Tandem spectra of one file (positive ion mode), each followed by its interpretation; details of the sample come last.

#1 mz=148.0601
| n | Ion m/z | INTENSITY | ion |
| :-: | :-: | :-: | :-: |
| 1 | 56.0494 | 81 | C3H6N+ (C2H4O4 lost) |
| 2 | 84.0440 | 999 | C4H6NO+ (CH2O2 + H2O lost) |
| 3 | 102.0554 | 320 | C4H8NO2+ (CH2O2 lost) |
| 4 | 130.0496 | 460 | C5H8NO3+ (H2O lost) |
| 5 | 148.0600 | 299 | C5H10NO4+ precursor |
C5H9NO4, seen as [M+H]+; assigned to glutamic acid, NC(CCC(=O)O)C(=O)O. Likely class: Carboxylic acids and derivatives. Observed at 61 s.
Possible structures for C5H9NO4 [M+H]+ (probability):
- glutamic acid, NC(CCC(=O)O)C(=O)O, p=0.94
- not listed, p=0.06

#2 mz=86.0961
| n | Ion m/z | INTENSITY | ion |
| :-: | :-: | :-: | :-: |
| 1 | 53.9386 | 17 |  |
| 2 | 56.0497 | 87 | C3H6N+ (C2H6 lost) |
| 3 | 57.0565 | 129 |  |
| 4 | 58.0651 | 27 | C3H8N+ (C2H4 lost) |
| 5 | 67.9948 | 10 |  |
| 6 | 69.0699 | 257 | C5H9+ (NH3 lost) |
| 7 | 70.0648 | 11 | C4H8N+ (CH4 lost) |
| 8 | 70.9421 | 50 |  |
| 9 | 71.9403 | 28 |  |
| 10 | 79.9432 | 39 |  |
| 11 | 80.9394 | 23 |  |
| 12 | 81.9964 | 7 |  |
| 13 | 86.0960 | 999 | C5H12N+ precursor |
Ion formula C5H12N+; adduct and structure open. Observed at 156 s.

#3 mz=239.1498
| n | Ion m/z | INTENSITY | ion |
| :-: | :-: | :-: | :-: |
| 1 | 89.0593 | 841 | C4H9O2+ |
| 2 | 133.0854 | 804 | C6H13O3+ |
| 3 | 151.0960 | 60 | C6H15O4+ (C4H8O2 lost) |
| 4 | 177.1124 | 169 | C8H17O4+ (C2H6O2 lost) |
| 5 | 195.1222 | 73 | C8H19O5+ (C2H4O lost) |
| 6 | 239.1491 | 999 | C10H23O6+ precursor |
Ion formula C10H23O6+; adduct and structure open. Likely class: Organooxygen compounds. Possibly formed in the source. Observed at 212 s.

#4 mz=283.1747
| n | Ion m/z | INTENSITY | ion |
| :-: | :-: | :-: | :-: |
| 1 | 89.0595 | 314 | C4H9O2+ (piece *CCOCCO) |
| 2 | 114.9633 | 13 |  |
| 3 | 133.0864 | 468 | C6H13O3+ (piece *CCOCCOCCO) |
| 4 | 149.0970 | 18 |  |
| 5 | 177.1120 | 128 | C8H17O4+ (piece *CCOCCOCCOCCO) |
| 6 | 195.1231 | 37 | C8H19O5+ (piece *OCCOCCOCCOCCO) |
| 7 | 228.8974 | 15 |  |
| 8 | 239.1500 | 33 |  |
| 9 | 241.8834 | 18 |  |
| 10 | 246.9495 | 16 |  |
| 11 | 250.9861 | 50 |  |
| 12 | 265.0788 | 16 |  |
| 13 | 267.0172 | 72 |  |
| 14 | 283.1738 | 999 | C12H27O7+ precursor |
Putatively Hexaethylene glycol (C12H26O7, [M+H]+): OCCOCCOCCOCCOCCOCCO. (Organic oxygen compounds > Organooxygen compounds). Observed at 225 s.

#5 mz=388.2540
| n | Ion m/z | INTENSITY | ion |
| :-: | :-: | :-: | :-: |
| 1 | 89.0593 | 85 | C4H9O2+ (piece *CCOCCO) |
| 2 | 133.0854 | 212 | C6H13O3+ (piece *CCOCCOCCO) |
| 3 | 177.1116 | 118 | C8H17O4+ (piece *CCOCCOCCOCCO) |
| 4 | 221.1381 | 33 |  |
| 5 | 283.1739 | 24 |  |
| 6 | 327.2013 | 36 |  |
| 7 | 371.2271 | 999 | C16H35O9+ (NH3 lost) |
| 8 | 388.2531 | 352 | C16H38NO9+ precursor |
C16H34O9, seen as [M+NH4]+; assigned to Octaethylene glycol, OCCOCCOCCOCCOCCOCCOCCOCCO. Likely class: Organooxygen compounds. Observed at 241 s.
Possible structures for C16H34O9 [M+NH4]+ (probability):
- Octaethylene glycol, OCCOCCOCCOCCOCCOCCOCCOCCO, p=0.91
- not listed, p=0.09

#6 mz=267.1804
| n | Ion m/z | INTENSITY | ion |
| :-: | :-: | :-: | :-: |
| 1 | 69.0705 | 57 | C5H9+ |
| 2 | 73.0279 | 73 | C3H5O2+ |
| 3 | 81.0698 | 93 | C6H9+ |
| 4 | 87.0432 | 39 | C4H7O2+ |
| 5 | 89.0593 | 135 | C4H9O2+ |
| 6 | 99.0801 | 247 | C6H11O+ |
| 7 | 107.0704 | 36 | C4H11O3+ |
| 8 | 131.1073 | 36 | C7H15O2+ |
| 9 | 143.1068 | 496 | C8H15O2+ |
| 10 | 161.1173 | 54 | C8H17O3+ |
| 11 | 187.1347 | 97 |  |
| 12 | 205.1443 | 44 |  |
| 13 | 249.1676 | 96 | C12H25O5+ (H2O lost) |
| 14 | 267.1809 | 999 | C12H27O6+ precursor |
Ion C12H27O6+, likely [M+H]+ of C12H26O6; structure open. Likely class: Organooxygen compounds. Observed at 253 s.
Possible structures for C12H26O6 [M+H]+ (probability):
- CCC(CO)(COCCO)COCCOCCO (in silico), p=0.09
- 2-[2,2-bis(2-hydroxyethoxymethyl)butoxy]ethanol, CCC(COCCO)(COCCO)COCCO, p=0.03
- not listed, p=0.88

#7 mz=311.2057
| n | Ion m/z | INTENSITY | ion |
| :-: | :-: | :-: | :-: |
| 1 | 69.0713 | 8 |  |
| 2 | 81.0710 | 8 |  |
| 3 | 89.0593 | 158 | C4H9O2+ |
| 4 | 99.0805 | 70 | C6H11O+ |
| 5 | 117.0903 | 10 | C6H13O2+ |
| 6 | 133.0853 | 162 | C6H13O3+ |
| 7 | 143.1069 | 8 | C8H15O2+ |
| 8 | 151.0984 | 10 |  |
| 9 | 177.1116 | 134 | C8H17O4+ |
| 10 | 187.1319 | 11 |  |
| 11 | 195.1224 | 145 | C8H19O5+ |
| 12 | 283.1778 | 17 |  |
| 13 | 293.1960 | 96 | C14H29O6+ (H2O lost) |
| 14 | 311.2066 | 999 | C14H31O7+ precursor |
Ion C14H31O7+, likely [M+H]+ of C14H30O7; structure open. Likely class: Organooxygen compounds. Observed at 253 s.
Possible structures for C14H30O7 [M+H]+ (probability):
- CCC(CO)(CO)COCCOCCOCCOCCO, p=0.49
- not listed, p=0.51

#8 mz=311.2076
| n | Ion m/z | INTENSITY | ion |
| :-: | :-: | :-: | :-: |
| 1 | 73.0285 | 30 | C3H5O2+ |
| 2 | 81.0695 | 45 | C6H9+ |
| 3 | 89.0592 | 76 | C4H9O2+ |
| 4 | 99.0802 | 86 | C6H11O+ |
| 5 | 133.0854 | 165 | C6H13O3+ |
| 6 | 143.1062 | 347 | C8H15O2+ |
| 7 | 151.0954 | 40 | C6H15O4+ |
| 8 | 161.1188 | 22 |  |
| 9 | 187.1311 | 43 |  |
| 10 | 205.1429 | 50 | C10H21O4+ |
| 11 | 231.1582 | 33 | C12H23O4+ (C2H8O3 lost) |
| 12 | 249.1708 | 89 |  |
| 13 | 293.1945 | 114 | C14H29O6+ (H2O lost) |
| 14 | 311.2070 | 999 | C14H31O7+ precursor |
Ion C14H31O7+, likely [M+H]+ of C14H30O7; structure open. Observed at 264 s.

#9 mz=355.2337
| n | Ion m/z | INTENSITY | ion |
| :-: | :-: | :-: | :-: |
| 1 | 73.0291 | 10 | C3H5O2+ |
| 2 | 89.0592 | 106 | C4H9O2+ |
| 3 | 99.0799 | 42 | C6H11O+ |
| 4 | 133.0854 | 92 | C6H13O3+ |
| 5 | 143.1057 | 148 | C8H15O2+ |
| 6 | 161.1176 | 28 | C8H17O3+ |
| 7 | 177.1122 | 84 | C8H17O4+ |
| 8 | 187.1334 | 10 | C10H19O3+ |
| 9 | 195.1229 | 122 | C8H19O5+ |
| 10 | 275.1893 | 17 |  |
| 11 | 293.1943 | 17 | C14H29O6+ (C2H6O2 lost) |
| 12 | 311.2072 | 10 | C14H31O7+ (C2H4O lost) |
| 13 | 337.2231 | 82 | C16H33O7+ (H2O lost) |
| 14 | 355.2334 | 999 | C16H35O8+ precursor |
Ion C16H35O8+, likely [M+H]+ of C16H34O8; structure open. Observed at 269 s.

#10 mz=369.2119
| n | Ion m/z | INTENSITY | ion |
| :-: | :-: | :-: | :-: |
| 1 | 89.0586 | 52 | C4H9O2+ |
| 2 | 99.0794 | 86 | C6H11O+ |
| 3 | 103.0389 | 162 | C4H7O3+ |
| 4 | 133.0858 | 188 | C6H13O3+ |
| 5 | 143.1068 | 297 | C8H15O2+ |
| 6 | 151.0976 | 53 |  |
| 7 | 157.0882 | 81 |  |
| 8 | 187.1292 | 50 |  |
| 9 | 231.1557 | 56 |  |
| 10 | 249.1632 | 49 |  |
| 11 | 263.1518 | 110 |  |
| 12 | 333.1913 | 56 | C16H29O7+ (2 H2O lost) |
| 13 | 351.2011 | 231 | C16H31O8+ (H2O lost) |
| 14 | 369.2122 | 999 | C16H33O9+ precursor |
C16H33O9+ fits the precursor and fragments; [M+H]+ of C16H32O9. Structure not assigned. Observed at 279 s.

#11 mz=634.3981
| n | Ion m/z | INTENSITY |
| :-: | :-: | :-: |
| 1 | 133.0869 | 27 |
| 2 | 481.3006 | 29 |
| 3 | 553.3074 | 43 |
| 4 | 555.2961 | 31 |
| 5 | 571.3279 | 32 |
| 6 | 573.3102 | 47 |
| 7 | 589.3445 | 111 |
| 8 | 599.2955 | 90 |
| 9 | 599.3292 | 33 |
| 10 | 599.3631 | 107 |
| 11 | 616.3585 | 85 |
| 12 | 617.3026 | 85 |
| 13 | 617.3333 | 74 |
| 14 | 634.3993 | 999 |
Unknown. Observed at 297 s.

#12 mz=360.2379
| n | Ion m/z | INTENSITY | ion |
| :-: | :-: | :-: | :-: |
| 1 | 205.1240 | 85 |  |
| 2 | 221.1526 | 152 |  |
| 3 | 233.1183 | 82 |  |
| 4 | 251.1270 | 244 |  |
| 5 | 261.1844 | 142 | C17H25O2+ (CH9NO4 lost) |
| 6 | 263.1660 | 93 |  |
| 7 | 267.1590 | 360 | C15H23O4+ (C3H11NO2 lost) |
| 8 | 271.1667 | 91 | C18H23O2+ (H11NO4 lost) |
| 9 | 285.1701 | 194 | C15H25O5+ (C3H9NO lost) |
| 10 | 289.1804 | 218 | C18H25O3+ (H9NO3 lost) |
| 11 | 307.1904 | 745 | C18H27O4+ (2 H2O + NH3 lost) |
| 12 | 325.2004 | 834 | C18H29O5+ (H2O + NH3 lost) |
| 13 | 343.2103 | 999 | C18H31O6+ (NH3 lost) |
| 14 | 360.2368 | 224 | C18H34NO6+ precursor |
Ion C18H34NO6+, likely [M+NH4]+ of C18H30O6; structure open. Observed at 316 s.

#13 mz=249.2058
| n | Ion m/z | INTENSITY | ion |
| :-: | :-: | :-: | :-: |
| 1 | 57.0695 | 140 | C4H9+ |
| 2 | 59.0489 | 999 | C3H7O+ |
| 3 | 115.1112 | 292 | C7H15O+ |
| 4 | 117.0903 | 85 | C6H13O2+ |
| 5 | 173.1533 | 202 | C10H21O2+ (C3H8O2 lost) |
| 6 | 249.2062 | 147 | C13H29O4+ precursor |
Ion C13H29O4+, likely [M+H]+ of C13H28O4; structure open. Likely class: Organooxygen compounds. Observed at 431 s.
Possible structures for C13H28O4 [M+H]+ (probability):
- Tri(propylene glycol) butyl ether, CCCCOCC(C)OCC(C)OCC(C)O, p=0.11
- 2-[2-(2-butoxypropoxy)propoxy]propan-1-ol, CCCCOC(C)COC(C)COC(C)CO, p=0.04
- 3-[3-(3-butoxypropoxy)propoxy]propan-1-ol, CCCCOCCCOCCCOCCCO, p=0.03
- not listed, p=0.82

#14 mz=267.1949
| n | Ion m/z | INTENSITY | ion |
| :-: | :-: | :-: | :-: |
| 1 | 98.9834 | 33 |  |
| 2 | 105.0699 | 156 | C8H9+ |
| 3 | 131.0857 | 62 | C10H11+ |
| 4 | 145.0641 | 63 | C10H9O+ |
| 5 | 147.0428 | 64 |  |
| 6 | 161.0585 | 32 |  |
| 7 | 162.0652 | 42 |  |
| 8 | 184.8846 | 54 |  |
| 9 | 203.1426 | 34 | C14H19O+ (C2H8O2 lost) |
| 10 | 221.0941 | 37 |  |
| 11 | 225.1830 | 31 | C14H25O2+ (C2H2O lost) |
| 12 | 249.1286 | 91 |  |
| 13 | 249.1858 | 185 | C16H25O2+ (H2O lost) |
| 14 | 267.1953 | 999 | C16H27O3+ precursor |
Ion formula C16H27O3+; adduct and structure open. Observed at 441 s.

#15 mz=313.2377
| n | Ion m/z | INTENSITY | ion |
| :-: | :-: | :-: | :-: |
| 1 | 109.1014 | 44 | C8H13+ |
| 2 | 111.0802 | 52 | C7H11O+ |
| 3 | 121.1009 | 52 | C9H13+ |
| 4 | 125.0955 | 41 | C8H13O+ |
| 5 | 135.1166 | 69 | C10H15+ |
| 6 | 149.1334 | 63 |  |
| 7 | 193.1007 | 92 |  |
| 8 | 231.2104 | 337 | C17H27+ (CH6O4 lost) |
| 9 | 249.2211 | 201 | C17H29O+ (CH2O2 + H2O lost) |
| 10 | 251.2361 | 40 | C17H31O+ (CH2O3 lost) |
| 11 | 259.2062 | 35 |  |
| 12 | 277.2165 | 426 | C18H29O2+ (2 H2O lost) |
| 13 | 295.2269 | 999 | C18H31O3+ (H2O lost) |
| 14 | 313.2360 | 387 | C18H33O4+ precursor |
Ion formula C18H33O4+; adduct and structure open. Observed at 470 s.

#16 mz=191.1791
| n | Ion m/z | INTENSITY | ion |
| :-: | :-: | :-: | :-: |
| 1 | 55.0549 | 32 |  |
| 2 | 83.0858 | 61 | C6H11+ |
| 3 | 91.0552 | 51 |  |
| 4 | 93.0693 | 51 | C7H9+ (C7H14 lost) |
| 5 | 105.0700 | 101 | C8H9+ (C6H14 lost) |
| 6 | 107.0859 | 282 | C8H11+ (C6H12 lost) |
| 7 | 108.9030 | 220 |  |
| 8 | 119.0848 | 186 | C9H11+ (C5H12 lost) |
| 9 | 121.1008 | 262 | C9H13+ (C5H10 lost) |
| 10 | 133.1014 | 77 | C10H13+ (C4H10 lost) |
| 11 | 135.1166 | 999 | C10H15+ (C4H8 lost) |
| 12 | 149.1339 | 58 |  |
| 13 | 149.9302 | 124 |  |
| 14 | 191.1795 | 532 | C14H23+ precursor |
Ion formula C14H23+; adduct and structure open. Observed at 477 s.

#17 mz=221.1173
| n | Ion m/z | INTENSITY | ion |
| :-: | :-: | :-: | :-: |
| 1 | 57.0701 | 73 | C4H9+ |
| 2 | 115.0540 | 22 | C9H7+ |
| 3 | 125.0585 | 28 | C7H9O2+ (C6H8O lost) |
| 4 | 133.1018 | 19 | C10H13+ (C3H4O3 lost) |
| 5 | 137.0593 | 201 | C8H9O2+ (C5H8O lost) |
| 6 | 137.0948 | 19 | C9H13O+ (C4H4O2 lost) |
| 7 | 147.0809 | 16 | C10H11O+ (C3H6O2 lost) |
| 8 | 161.0945 | 40 | C11H13O+ (C2H4O2 lost) |
| 9 | 165.0546 | 168 | C9H9O3+ (C4H8 lost) |
| 10 | 165.0937 | 36 |  |
| 11 | 175.1146 | 23 |  |
| 12 | 193.1230 | 137 | C12H17O2+ (CO lost) |
| 13 | 206.1087 | 31 |  |
| 14 | 221.1163 | 999 | C13H17O3+ precursor |
Ion formula C13H17O3+; adduct and structure open. Observed at 513 s.

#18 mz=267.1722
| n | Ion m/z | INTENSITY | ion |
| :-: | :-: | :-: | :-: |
| 1 | 98.9839 | 999 | H4O4P+ |
| 2 | 155.0464 | 271 | C4H12O4P+ |
| 3 | 211.1091 | 169 | C8H20O4P+ (piece *OP(=O)(OCCCC)OCCCC) |
| 4 | 267.1715 | 136 | C12H28O4P+ precursor |
C12H27O4P, seen as [M+H]+; assigned to Tributyl phosphate, CCCCOP(=O)(OCCCC)OCCCC. Observed at 513 s.
Possible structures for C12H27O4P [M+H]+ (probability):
- Tributyl phosphate, CCCCOP(=O)(OCCCC)OCCCC, p=0.92
- not listed, p=0.08

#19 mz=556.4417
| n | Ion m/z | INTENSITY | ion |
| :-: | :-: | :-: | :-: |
| 1 | 133.0870 | 46 |  |
| 2 | 177.1124 | 48 | C8H17O4+ |
| 3 | 281.0486 | 26 |  |
| 4 | 301.2739 | 24 | C18H37O3+ |
| 5 | 355.0725 | 27 |  |
| 6 | 357.0629 | 41 |  |
| 7 | 371.1044 | 64 |  |
| 8 | 371.2302 | 23 |  |
| 9 | 373.0988 | 105 |  |
| 10 | 515.2581 | 16 |  |
| 11 | 515.3641 | 16 |  |
| 12 | 539.3878 | 40 |  |
| 13 | 539.4150 | 383 | C28H59O9+ (NH3 lost) |
| 14 | 556.4398 | 999 | C28H62NO9+ precursor |
Ion C28H62NO9+, likely [M+NH4]+ of C28H58O9; structure open. Likely class: Organooxygen compounds. Observed at 554 s.
Possible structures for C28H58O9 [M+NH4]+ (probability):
- Octaethylene glycol monododecyl ether, CCCCCCCCCCCCOCCOCCOCCOCCOCCOCCOCCOCCO, p=0.50
- CCC(C)CCCCCCCCOCCOCCOCCOCCOCCOCCOCCOCCO (in silico), p=0.03
- not listed, p=0.47

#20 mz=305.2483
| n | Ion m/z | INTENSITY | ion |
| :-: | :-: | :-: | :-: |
| 1 | 71.0864 | 27 | C5H11+ |
| 2 | 90.9731 | 20 |  |
| 3 | 109.1017 | 20 | C8H13+ |
| 4 | 161.1335 | 32 |  |
| 5 | 173.1326 | 31 | C13H17+ |
| 6 | 177.1264 | 30 | C12H17O+ |
| 7 | 213.1609 | 21 |  |
| 8 | 259.1783 | 19 |  |
| 9 | 259.2411 | 36 | C19H31+ (CH2O2 lost) |
| 10 | 263.8784 | 27 |  |
| 11 | 269.2244 | 60 | C20H29+ (2 H2O lost) |
| 12 | 287.2021 | 20 |  |
| 13 | 287.2374 | 131 | C20H31O+ (H2O lost) |
| 14 | 305.2460 | 999 | C20H33O2+ precursor |
Ion formula C20H33O2+; adduct and structure open. Observed at 556 s.
Possible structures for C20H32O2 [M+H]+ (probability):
- Drostanolone, CC1CC2(C)C(CCC3C4CCC(O)C4(C)CCC32)CC1=O, p=0.25
- mestanolone, CC12CCC(=O)CC1CCC1C2CCC2(C)C1CCC2(C)O, p=0.03
- not listed, p=0.72

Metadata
Organism: Escherichia coli
Acquired on: TripleTOF 6600
Strain: W3110
Time: 5 h (logarithmic phase)
Title: Multi-omics of E coli W3110 microbeMASST submission
